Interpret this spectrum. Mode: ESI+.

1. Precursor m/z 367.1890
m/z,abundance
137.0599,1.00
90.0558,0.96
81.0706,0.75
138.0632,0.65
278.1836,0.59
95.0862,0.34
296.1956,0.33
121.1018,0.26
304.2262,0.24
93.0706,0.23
Ion formula C18H32KO5+; adduct and structure open. This ion alone may not settle the call. Estimated probability 0.93. Eluted at 17.2 min.
Peaks:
- 137.0599 C8H9O2+
- 121.1018 C9H13+
- 95.0862 C7H11+
- 93.0706 C7H9+
- 81.0706 C6H9+

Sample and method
Organism or sample type: Cyrtopodium glutiniferum
Instrument: Q Exactive Plus
Preparation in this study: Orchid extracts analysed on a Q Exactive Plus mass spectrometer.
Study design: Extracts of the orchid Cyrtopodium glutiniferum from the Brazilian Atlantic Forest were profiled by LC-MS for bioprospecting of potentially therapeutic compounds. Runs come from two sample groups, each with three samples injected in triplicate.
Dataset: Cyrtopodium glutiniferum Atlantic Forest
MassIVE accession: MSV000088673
